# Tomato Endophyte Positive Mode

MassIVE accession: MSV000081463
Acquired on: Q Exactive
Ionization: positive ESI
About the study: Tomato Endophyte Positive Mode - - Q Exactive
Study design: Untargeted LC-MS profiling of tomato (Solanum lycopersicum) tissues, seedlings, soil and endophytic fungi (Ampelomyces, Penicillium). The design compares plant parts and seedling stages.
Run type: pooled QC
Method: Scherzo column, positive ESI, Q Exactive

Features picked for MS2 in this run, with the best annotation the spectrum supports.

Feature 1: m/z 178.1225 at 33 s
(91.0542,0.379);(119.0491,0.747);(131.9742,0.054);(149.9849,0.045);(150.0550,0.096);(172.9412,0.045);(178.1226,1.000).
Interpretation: The ion is C11H16NO+.
Ranked candidates for C11H16NO [M]+: [(E)-2-(4-hydroxyphenyl)ethenyl]-trimethylazanium, C[N+](C)(C)C=Cc1ccc(O)cc1, p=0.12; trimethyl(phenacyl)azanium, C[N+](C)(C)CC(=O)c1ccccc1, p=0.10; trimethyl-(4-methylbenzoyl)azanium, Cc1ccc(C(=O)[N+](C)(C)C)cc1, p=0.06; (2-formylphenyl)methyl-trimethylazanium, C[N+](C)(C)Cc1ccccc1C=O, p=0.05; not listed, p=0.67
Assigned peaks: 178.1226: C11H16NO+ (precursor); 119.0491: C8H7O+; 91.0542: C7H7+

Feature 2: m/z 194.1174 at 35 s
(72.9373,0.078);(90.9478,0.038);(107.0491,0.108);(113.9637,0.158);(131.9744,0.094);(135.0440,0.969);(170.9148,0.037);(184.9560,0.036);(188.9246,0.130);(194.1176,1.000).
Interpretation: The ion is C11H16NO2+.
Assigned peaks: 194.1176: C11H16NO2+ (precursor); 135.0440: C8H7O2+; 107.0491: C7H7O+

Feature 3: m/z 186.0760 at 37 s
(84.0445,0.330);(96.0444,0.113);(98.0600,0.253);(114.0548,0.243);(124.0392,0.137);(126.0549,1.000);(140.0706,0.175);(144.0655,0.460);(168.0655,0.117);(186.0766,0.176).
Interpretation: The ion is C8H12NO4+.
Assigned peaks: 186.0766: C8H12NO4+ (precursor); 168.0655: C8H10NO3+; 144.0655: C6H10NO3+; 140.0706: C7H10NO2+; 126.0549: C6H8NO2+; 124.0392: C6H6NO2+; 114.0548: C5H8NO2+; 98.0600: C5H8NO+; 96.0444: C5H6NO+; 84.0445: C4H6NO+

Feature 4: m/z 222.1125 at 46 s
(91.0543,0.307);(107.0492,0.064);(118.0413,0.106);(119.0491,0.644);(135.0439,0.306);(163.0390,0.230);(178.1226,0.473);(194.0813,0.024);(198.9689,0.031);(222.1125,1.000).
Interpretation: The ion is C12H16NO3+.
Assigned peaks: 222.1125: C12H16NO3+ (precursor); 178.1226: C11H16NO+; 163.0390: C9H7O3+; 135.0439: C8H7O2+; 119.0491: C8H7O+; 118.0413: C8H6O+•; 107.0492: C7H7O+; 91.0543: C7H7+

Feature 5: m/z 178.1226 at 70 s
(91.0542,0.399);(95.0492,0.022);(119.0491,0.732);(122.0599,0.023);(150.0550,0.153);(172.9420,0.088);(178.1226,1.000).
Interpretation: The ion is C11H16NO+.
Ranked candidates for C11H16NO [M]+: [(E)-2-(4-hydroxyphenyl)ethenyl]-trimethylazanium, C[N+](C)(C)C=Cc1ccc(O)cc1, p=0.12; trimethyl(phenacyl)azanium, C[N+](C)(C)CC(=O)c1ccccc1, p=0.10; trimethyl-(4-methylbenzoyl)azanium, Cc1ccc(C(=O)[N+](C)(C)C)cc1, p=0.06; (2-formylphenyl)methyl-trimethylazanium, C[N+](C)(C)Cc1ccccc1C=O, p=0.05; not listed, p=0.67
Assigned peaks: 178.1226: C11H16NO+ (precursor); 119.0491: C8H7O+; 91.0542: C7H7+

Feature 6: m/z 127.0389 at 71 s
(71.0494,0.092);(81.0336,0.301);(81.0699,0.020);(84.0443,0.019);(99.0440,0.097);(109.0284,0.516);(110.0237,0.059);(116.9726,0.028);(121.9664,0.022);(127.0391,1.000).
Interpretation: The ion is C6H7O3+.
Assigned peaks: 127.0391: C6H7O3+ (precursor); 109.0284: C6H5O2+; 99.0440: C5H7O2+; 81.0336: C5H5O+; 71.0494: C4H7O+

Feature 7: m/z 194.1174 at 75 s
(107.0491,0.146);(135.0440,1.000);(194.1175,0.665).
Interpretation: The ion is C11H16NO2+.
Assigned peaks: 194.1175: C11H16NO2+ (precursor); 135.0440: C8H7O2+; 107.0491: C7H7O+

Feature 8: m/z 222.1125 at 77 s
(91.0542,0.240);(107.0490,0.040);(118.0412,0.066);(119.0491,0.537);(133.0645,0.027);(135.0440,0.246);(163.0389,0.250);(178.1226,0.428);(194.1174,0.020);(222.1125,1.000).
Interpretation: The ion is C12H16NO3+.
Assigned peaks: 222.1125: C12H16NO3+ (precursor); 178.1226: C11H16NO+; 163.0389: C9H7O3+; 135.0440: C8H7O2+; 133.0645: C9H9O+; 119.0491: C8H7O+; 118.0412: C8H6O+•; 107.0490: C7H7O+; 91.0542: C7H7+

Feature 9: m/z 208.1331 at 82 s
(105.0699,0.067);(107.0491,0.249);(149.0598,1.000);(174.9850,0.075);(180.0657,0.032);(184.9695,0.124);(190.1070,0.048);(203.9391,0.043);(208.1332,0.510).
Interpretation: The ion is C12H18NO2+.
Ranked candidates: C[N+](C)(C)Cc1ccc(CC(=O)O)cc1 as [M]+ (in silico), p=0.10; Phenylalanine betaine, C[N+](C)(C)C(Cc1ccccc1)C(=O)[O-] as [M]+, p=0.05; not listed, p=0.85
Assigned peaks: 208.1332: C12H18NO2+ (precursor); 149.0598: C9H9O2+; 107.0491: C7H7O+; 105.0699: C8H9+

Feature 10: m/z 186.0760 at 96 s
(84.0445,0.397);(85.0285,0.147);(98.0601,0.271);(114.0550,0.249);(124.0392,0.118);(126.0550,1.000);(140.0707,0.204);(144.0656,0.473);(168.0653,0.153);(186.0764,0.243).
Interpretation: The ion is C8H12NO4+.
Assigned peaks: 186.0764: C8H12NO4+ (precursor); 168.0653: C8H10NO3+; 144.0656: C6H10NO3+; 140.0707: C7H10NO2+; 126.0550: C6H8NO2+; 124.0392: C6H6NO2+; 114.0550: C5H8NO2+; 98.0601: C5H8NO+; 85.0285: C4H5O2+; 84.0445: C4H6NO+

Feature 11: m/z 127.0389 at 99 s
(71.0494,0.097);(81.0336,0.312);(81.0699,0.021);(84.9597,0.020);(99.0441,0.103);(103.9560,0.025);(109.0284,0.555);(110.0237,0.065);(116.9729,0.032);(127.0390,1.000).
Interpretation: The ion is C6H7O3+.
Assigned peaks: 127.0390: C6H7O3+ (precursor); 109.0284: C6H5O2+; 99.0441: C5H7O2+; 81.0336: C5H5O+; 71.0494: C4H7O+

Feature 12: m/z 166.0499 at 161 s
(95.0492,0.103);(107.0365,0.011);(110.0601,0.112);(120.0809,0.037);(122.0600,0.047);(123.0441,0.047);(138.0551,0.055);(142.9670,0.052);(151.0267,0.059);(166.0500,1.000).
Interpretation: C8H8NO3+; most likely C8H7NO3 as [M+H]+. No structure assigned.
Ranked candidates for C8H7NO3 [M+H]+: Coixol, COc1ccc2nc(O)oc2c1, p=0.45; 5-methoxy-3H-1,3-benzoxazol-2-one, COc1ccc2oc(=O)[nH]c2c1, p=0.11; not listed, p=0.44
Assigned peaks: 166.0500: C8H8NO3+ (precursor); 151.0267: C7H5NO3+•; 138.0551: C7H8NO2+; 123.0441: C7H7O2+; 122.0600: C7H8NO+; 110.0601: C6H8NO+; 95.0492: C6H7O+

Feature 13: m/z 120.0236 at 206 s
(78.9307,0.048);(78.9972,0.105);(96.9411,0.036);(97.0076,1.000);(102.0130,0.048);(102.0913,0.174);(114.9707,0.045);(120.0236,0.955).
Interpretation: No annotation.

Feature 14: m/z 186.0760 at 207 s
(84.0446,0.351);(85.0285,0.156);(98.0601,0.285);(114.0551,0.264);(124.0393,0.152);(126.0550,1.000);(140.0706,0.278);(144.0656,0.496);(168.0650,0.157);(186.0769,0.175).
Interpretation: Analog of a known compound (CC(=O)OCC(NC(C)C(=O)O)C(=O)O); mass difference -34.0055, -H2O2. Ion C8H12NO4+, neutral C8H11NO4. The formula is firmer than the structure.
Assigned peaks: 186.0769: C8H12NO4+ (precursor); 168.0650: C8H10NO3+; 144.0656: C6H10NO3+; 140.0706: C7H10NO2+; 126.0550: C6H8NO2+; 114.0551: C5H8NO2+; 98.0601: C5H8NO+; 84.0446: C4H6NO+

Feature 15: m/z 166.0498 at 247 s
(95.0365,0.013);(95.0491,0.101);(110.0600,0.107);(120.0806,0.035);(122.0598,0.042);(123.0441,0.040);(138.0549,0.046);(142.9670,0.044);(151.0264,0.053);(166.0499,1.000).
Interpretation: C8H8NO3+; most likely C8H7NO3 as [M+H]+. No structure assigned.
Ranked candidates for C8H7NO3 [M+H]+: Coixol, COc1ccc2nc(O)oc2c1, p=0.45; 5-methoxy-3H-1,3-benzoxazol-2-one, COc1ccc2oc(=O)[nH]c2c1, p=0.11; not listed, p=0.44
Assigned peaks: 166.0499: C8H8NO3+ (precursor); 151.0264: C7H5NO3+•; 138.0549: C7H8NO2+; 123.0441: C7H7O2+; 122.0598: C7H8NO+; 110.0600: C6H8NO+; 95.0491: C6H7O+; 95.0365: C5H5NO+•

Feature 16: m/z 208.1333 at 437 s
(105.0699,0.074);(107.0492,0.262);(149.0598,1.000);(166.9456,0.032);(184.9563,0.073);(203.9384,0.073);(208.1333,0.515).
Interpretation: The ion is C12H18NO2+.
Ranked candidates: C[N+](C)(C)Cc1ccc(CC(=O)O)cc1 as [M]+ (in silico), p=0.10; Phenylalanine betaine, C[N+](C)(C)C(Cc1ccccc1)C(=O)[O-] as [M]+, p=0.05; not listed, p=0.85
Assigned peaks: 208.1333: C12H18NO2+ (precursor); 149.0598: C9H9O2+; 107.0492: C7H7O+; 105.0699: C8H9+

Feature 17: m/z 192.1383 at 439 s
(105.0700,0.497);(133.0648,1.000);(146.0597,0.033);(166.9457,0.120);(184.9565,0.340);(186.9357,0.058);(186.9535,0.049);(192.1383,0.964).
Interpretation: The ion is C12H18NO+.
Ranked candidates for C12H18NO [M]+: (4-acetylphenyl)methyl-trimethylazanium, CC(=O)c1ccc(C[N+](C)(C)C)cc1, p=0.45; not listed, p=0.55
Assigned peaks: 192.1383: C12H18NO+ (precursor); 133.0648: C9H9O+; 105.0700: C8H9+

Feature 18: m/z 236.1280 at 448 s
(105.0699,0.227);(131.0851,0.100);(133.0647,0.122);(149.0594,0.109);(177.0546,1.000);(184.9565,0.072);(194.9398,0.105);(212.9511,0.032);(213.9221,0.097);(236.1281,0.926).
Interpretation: The ion is C13H18NO3+.
Assigned peaks: 236.1281: C13H18NO3+ (precursor); 177.0546: C10H9O3+; 149.0594: C9H9O2+; 133.0647: C9H9O+; 131.0851: C10H11+; 105.0699: C8H9+

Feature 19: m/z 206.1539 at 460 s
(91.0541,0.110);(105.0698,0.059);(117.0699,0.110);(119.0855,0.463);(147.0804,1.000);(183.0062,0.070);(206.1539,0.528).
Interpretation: The ion is C13H20NO+.
Assigned peaks: 206.1539: C13H20NO+ (precursor); 147.0804: C10H11O+; 119.0855: C9H11+; 117.0699: C9H9+; 105.0698: C8H9+; 91.0541: C7H7+

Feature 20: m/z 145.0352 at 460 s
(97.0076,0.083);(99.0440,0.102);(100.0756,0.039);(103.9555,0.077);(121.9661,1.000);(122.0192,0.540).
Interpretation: Unknown.

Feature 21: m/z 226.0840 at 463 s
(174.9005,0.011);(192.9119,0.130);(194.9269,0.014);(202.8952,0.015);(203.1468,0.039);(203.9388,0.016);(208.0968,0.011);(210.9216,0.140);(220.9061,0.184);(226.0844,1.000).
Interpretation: Unknown.

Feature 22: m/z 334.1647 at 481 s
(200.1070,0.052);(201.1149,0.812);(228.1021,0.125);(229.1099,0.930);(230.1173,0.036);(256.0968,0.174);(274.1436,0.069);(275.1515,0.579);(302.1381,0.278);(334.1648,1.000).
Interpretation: Tentative composition C18H24NO5+.
Assigned peaks: 334.1648: C18H24NO5+ (precursor); 302.1381: C17H20NO4+; 275.1515: C16H21NO3+•; 274.1436: C16H20NO3+; 256.0968: C15H14NO3+; 229.1099: C14H15NO2+•; 228.1021: C14H14NO2+; 201.1149: C13H15NO+•; 200.1070: C13H14NO+

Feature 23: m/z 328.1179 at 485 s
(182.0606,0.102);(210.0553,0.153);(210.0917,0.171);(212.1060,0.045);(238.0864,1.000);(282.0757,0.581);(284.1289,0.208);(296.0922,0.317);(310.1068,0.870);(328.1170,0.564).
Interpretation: C18H18NO5+; most likely C18H17NO5 as [M+H]+. No structure assigned.
Assigned peaks: 328.1170: C18H18NO5+ (precursor); 310.1068: C18H16NO4+; 296.0922: C17H14NO4+; 284.1289: C17H18NO3+; 282.0757: C16H12NO4+; 238.0864: C15H12NO2+; 210.0917: C14H12NO+; 210.0553: C13H8NO2+; 182.0606: C12H8NO+

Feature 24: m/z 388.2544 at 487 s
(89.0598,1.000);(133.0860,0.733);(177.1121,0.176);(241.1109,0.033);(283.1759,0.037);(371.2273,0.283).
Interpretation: [M+NH4]+ of C16H34O9: Octaethylene glycol, OCCOCCOCCOCCOCCOCCOCCOCCO. Likely class: Organooxygen compounds.
Ranked candidates for C16H34O9 [M+NH4]+: Octaethylene glycol, OCCOCCOCCOCCOCCOCCOCCOCCO, p=0.90; not listed, p=0.10
Assigned peaks: 371.2273: C16H35O9+; 177.1121: C8H17O4+; 133.0860: C6H13O3+; 89.0598: C4H9O2+

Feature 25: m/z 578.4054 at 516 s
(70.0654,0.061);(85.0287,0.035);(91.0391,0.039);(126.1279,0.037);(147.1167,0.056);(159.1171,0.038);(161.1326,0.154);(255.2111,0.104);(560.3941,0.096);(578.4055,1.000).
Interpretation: The ion is C33H56NO7+. Likely class: Steroids and steroid derivatives.
Assigned peaks: 578.4055: C33H56NO7+ (precursor); 560.3941: C33H54NO6+; 255.2111: C19H27+; 161.1326: C12H17+; 159.1171: C12H15+; 147.1167: C11H15+; 126.1279: C8H16N+; 91.0391: C3H7O3+; 85.0287: C4H5O2+; 70.0654: C4H8N+

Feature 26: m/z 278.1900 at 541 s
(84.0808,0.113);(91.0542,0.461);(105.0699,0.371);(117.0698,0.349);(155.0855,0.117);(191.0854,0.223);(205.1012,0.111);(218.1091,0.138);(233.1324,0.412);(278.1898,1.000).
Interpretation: Level 2: Amitriptyline | C20H23N | [M+H]+ | CN(C)CCC=C1c2ccccc2CCc2ccccc21 Regioisomers cannot be ruled out by MS2. Compound class: Benzenoids > Dibenzocycloheptenes.
Assigned peaks: 278.1898: C20H24N+ (precursor); 233.1324: C18H17+; 218.1091: C17H14+•; 205.1012: C16H13+; 191.0854: C15H11+; 155.0855: C12H11+; 117.0698: C9H9+; 105.0699: C8H9+; 91.0542: C7H7+ benzyl/tropylium; 84.0808: C5H10N+

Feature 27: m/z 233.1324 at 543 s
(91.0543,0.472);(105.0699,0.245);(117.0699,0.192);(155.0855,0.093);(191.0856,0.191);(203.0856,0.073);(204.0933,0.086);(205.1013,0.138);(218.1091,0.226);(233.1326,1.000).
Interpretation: The ion is C18H17+.
Assigned peaks: 233.1326: C18H17+ (precursor); 218.1091: C17H14+•; 205.1013: C16H13+; 204.0933: C16H12+•; 203.0856: C16H11+; 191.0856: C15H11+; 155.0855: C12H11+; 117.0699: C9H9+; 105.0699: C8H9+; 91.0543: C7H7+

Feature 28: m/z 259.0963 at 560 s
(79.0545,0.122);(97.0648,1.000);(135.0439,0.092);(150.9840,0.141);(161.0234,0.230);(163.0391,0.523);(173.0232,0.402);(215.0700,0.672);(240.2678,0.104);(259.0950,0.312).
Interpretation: Tentative composition C15H15O4+.
Assigned peaks: 259.0950: C15H15O4+ (precursor); 215.0700: C13H11O3+; 163.0391: C9H7O3+; 161.0234: C9H5O3+; 135.0439: C8H7O2+; 97.0648: C6H9O+; 79.0545: C6H7+

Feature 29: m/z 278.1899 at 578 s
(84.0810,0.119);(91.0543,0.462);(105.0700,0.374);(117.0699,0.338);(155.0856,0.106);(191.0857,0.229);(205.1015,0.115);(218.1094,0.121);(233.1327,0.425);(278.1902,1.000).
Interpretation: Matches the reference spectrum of Amitriptyline. Formula C20H23N, ion [M+H]+, structure CN(C)CCC=C1c2ccccc2CCc2ccccc21. Class: Dibenzocycloheptenes.
Assigned peaks: 278.1902: C20H24N+ (precursor); 233.1327: C18H17+; 218.1094: C17H14+•; 205.1015: C16H13+; 191.0857: C15H11+; 155.0856: C12H11+; 117.0699: C9H9+; 105.0700: C8H9+; 91.0543: C7H7+ benzyl/tropylium; 84.0810: C5H10N+

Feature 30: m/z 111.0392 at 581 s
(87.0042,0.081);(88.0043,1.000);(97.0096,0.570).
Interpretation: Unassigned.

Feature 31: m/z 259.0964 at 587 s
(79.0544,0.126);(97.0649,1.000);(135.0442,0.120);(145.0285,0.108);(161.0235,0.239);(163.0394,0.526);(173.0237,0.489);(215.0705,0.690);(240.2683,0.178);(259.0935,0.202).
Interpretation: The ion is C15H15O4+.
Assigned peaks: 259.0935: C15H15O4+ (precursor); 215.0705: C13H11O3+; 163.0394: C9H7O3+; 161.0235: C9H5O3+; 145.0285: C9H5O2+; 135.0442: C8H7O2+; 97.0649: C6H9O+; 79.0544: C6H7+

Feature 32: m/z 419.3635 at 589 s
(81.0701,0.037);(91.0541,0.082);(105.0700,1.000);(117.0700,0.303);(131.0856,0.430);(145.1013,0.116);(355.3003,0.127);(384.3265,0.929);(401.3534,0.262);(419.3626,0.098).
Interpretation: C26H47N2O2+; most likely C26H46N2O2 as [M+H]+. No structure assigned.
Assigned peaks: 419.3626: C26H47N2O2+ (precursor); 401.3534: C26H45N2O+; 384.3265: C26H42NO+; 355.3003: C25H39O+; 145.1013: C11H13+; 131.0856: C10H11+; 117.0700: C9H9+; 105.0700: C8H9+; 91.0541: C7H7+

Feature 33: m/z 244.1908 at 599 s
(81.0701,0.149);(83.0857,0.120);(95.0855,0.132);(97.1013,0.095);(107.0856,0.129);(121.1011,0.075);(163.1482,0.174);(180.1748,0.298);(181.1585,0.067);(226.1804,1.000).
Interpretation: C13H26NO3+; most likely C13H25NO3 as [M+H]+. No structure assigned. Likely class: Fatty Acyls.
Ranked candidates for C13H25NO3 [M+H]+: 13-amino-13-oxotridecanoic acid, NC(=O)CCCCCCCCCCCC(=O)O (in silico), p=0.21; not listed, p=0.79
Assigned peaks: 226.1804: C13H24NO2+; 181.1585: C12H21O+; 180.1748: C12H22N+; 163.1482: C12H19+; 121.1011: C9H13+; 107.0856: C8H11+; 97.1013: C7H13+; 95.0855: C7H11+; 83.0857: C6H11+; 81.0701: C6H9+

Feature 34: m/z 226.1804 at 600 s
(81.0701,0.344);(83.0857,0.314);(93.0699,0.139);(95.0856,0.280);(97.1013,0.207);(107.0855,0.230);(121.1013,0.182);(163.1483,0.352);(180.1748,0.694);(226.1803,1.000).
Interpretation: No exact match. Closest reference: Brassylic acid, O=C(O)CCCCCCCCCCCC(=O)O ([M+H-H2O]+ 227.1642), shifted by -0.9840 (+HN -O). That gives C13H24NO2+. Probably O replaced by NH (such as acid to amide); the site is not known. The link is tentative. Co-elutes with 33, which gives this ion as a fragment: possibly formed in the source.
Assigned peaks: 226.1803: C13H24NO2+ (precursor); 180.1748: C12H22N+; 163.1483: C12H19+; 121.1013: C9H13+; 107.0855: C8H11+; 97.1013: C7H13+; 95.0856: C7H11+; 93.0699: C7H9+; 83.0857: C6H11+; 81.0701: C6H9+

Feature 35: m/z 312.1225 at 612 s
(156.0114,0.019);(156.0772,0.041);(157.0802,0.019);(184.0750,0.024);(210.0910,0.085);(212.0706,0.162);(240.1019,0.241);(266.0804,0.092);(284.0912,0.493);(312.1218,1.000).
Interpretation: The ion is C18H18NO4+.
Assigned peaks: 312.1218: C18H18NO4+ (precursor); 284.0912: C16H14NO4+; 266.0804: C16H12NO3+; 240.1019: C15H14NO2+; 212.0706: C13H10NO2+; 210.0910: C14H12NO+; 184.0750: C12H10NO+

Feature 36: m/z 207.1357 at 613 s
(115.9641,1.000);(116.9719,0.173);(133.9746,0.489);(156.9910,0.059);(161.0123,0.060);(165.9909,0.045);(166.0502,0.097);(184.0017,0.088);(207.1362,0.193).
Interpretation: No annotation.

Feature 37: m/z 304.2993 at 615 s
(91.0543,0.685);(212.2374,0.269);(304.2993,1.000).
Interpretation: The ion is C21H38N+. Likely class: Benzene and substituted derivatives.
Assigned peaks: 304.2993: C21H38N+ (precursor); 212.2374: C14H30N+; 91.0543: C7H7+

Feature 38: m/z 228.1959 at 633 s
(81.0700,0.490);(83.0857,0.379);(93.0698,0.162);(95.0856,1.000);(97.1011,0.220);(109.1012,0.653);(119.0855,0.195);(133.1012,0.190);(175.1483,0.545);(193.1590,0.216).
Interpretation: The ion is C13H26NO2+. Likely class: Fatty Acyls.
Assigned peaks: 193.1590: C13H21O+; 175.1483: C13H19+; 133.1012: C10H13+; 119.0855: C9H11+; 109.1012: C8H13+; 97.1011: C7H13+; 95.0856: C7H11+; 93.0698: C7H9+; 83.0857: C6H11+; 81.0700: C6H9+
